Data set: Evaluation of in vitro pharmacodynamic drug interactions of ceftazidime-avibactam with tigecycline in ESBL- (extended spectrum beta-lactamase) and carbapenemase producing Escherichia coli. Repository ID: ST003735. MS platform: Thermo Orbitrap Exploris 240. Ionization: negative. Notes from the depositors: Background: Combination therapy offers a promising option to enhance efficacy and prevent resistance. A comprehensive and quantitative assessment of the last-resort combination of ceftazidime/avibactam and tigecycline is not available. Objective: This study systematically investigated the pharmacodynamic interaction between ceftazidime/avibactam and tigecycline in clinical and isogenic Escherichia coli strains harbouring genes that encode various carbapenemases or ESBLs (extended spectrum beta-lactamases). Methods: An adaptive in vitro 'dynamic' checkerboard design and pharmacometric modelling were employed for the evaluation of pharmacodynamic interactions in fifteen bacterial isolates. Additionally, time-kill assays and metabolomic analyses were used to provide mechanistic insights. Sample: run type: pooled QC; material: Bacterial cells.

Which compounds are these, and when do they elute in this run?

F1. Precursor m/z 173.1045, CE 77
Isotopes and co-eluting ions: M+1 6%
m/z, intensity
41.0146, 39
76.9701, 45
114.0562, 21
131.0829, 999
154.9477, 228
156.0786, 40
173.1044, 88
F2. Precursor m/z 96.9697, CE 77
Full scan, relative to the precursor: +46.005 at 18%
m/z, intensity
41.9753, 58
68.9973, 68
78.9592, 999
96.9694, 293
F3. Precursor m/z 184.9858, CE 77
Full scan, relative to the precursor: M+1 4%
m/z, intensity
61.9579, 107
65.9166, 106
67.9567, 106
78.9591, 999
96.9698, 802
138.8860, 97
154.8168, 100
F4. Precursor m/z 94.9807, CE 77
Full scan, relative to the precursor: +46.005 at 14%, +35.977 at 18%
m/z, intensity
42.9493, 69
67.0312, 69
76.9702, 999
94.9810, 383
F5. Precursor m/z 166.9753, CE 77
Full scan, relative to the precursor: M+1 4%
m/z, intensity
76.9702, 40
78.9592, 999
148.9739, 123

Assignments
F1 (173.1045): Composition C6H13N4O2-; not identified further. Likely class: Carboxylic acids and derivatives. RT 14.3 min.
Peak formulas, by exact mass: 173.1044 C6H13N4O2- precursor; 156.0786 C6H10N3O2- (NH3 lost); 131.0829 C5H11N2O2- (CH2N2 lost)
F2 (96.9697): Composition H2O4P-; not identified further. May be an in-source fragment. RT 15.9 min.
Peak formulas, by exact mass: 96.9694 H2O4P- precursor; 78.9592 O3P- (H2O lost)
F3 (184.9858): Likely formula C3H7O7P ([M-H]-, ion C3H6O7P-). RT 15.1 min.
Chance of each structure for C3H7O7P [M-H]-: 3-phosphoglyceric acid, O=C(O)C(O)COP(=O)(O)O (7%); 2-phosphoglyceric acid, O=C(O)C(CO)OP(=O)(O)O (7%); none of these (86%)
Peak formulas, by exact mass: 96.9698 H2O4P- (C3H4O3 lost); 78.9591 O3P-
F4 (94.9807): Composition CH3O3S-; not identified further. Estimated probability 0.92. RT 16.2 min.
Chance of each structure for CH4O3S [M-H]-: Methanesulfonic acid, CS(=O)(=O)O (28%); C=S(=O)(O)O (4%); none of these (68%)
Peak formulas, by exact mass: 94.9810 CH3O3S- precursor; 76.9702 CHO2S- (H2O lost)
F5 (166.9753): Composition C3H4O6P-; not identified further. RT 14.6 min.
Peak formulas, by exact mass: 78.9592 O3P- (C3H4O3 lost)
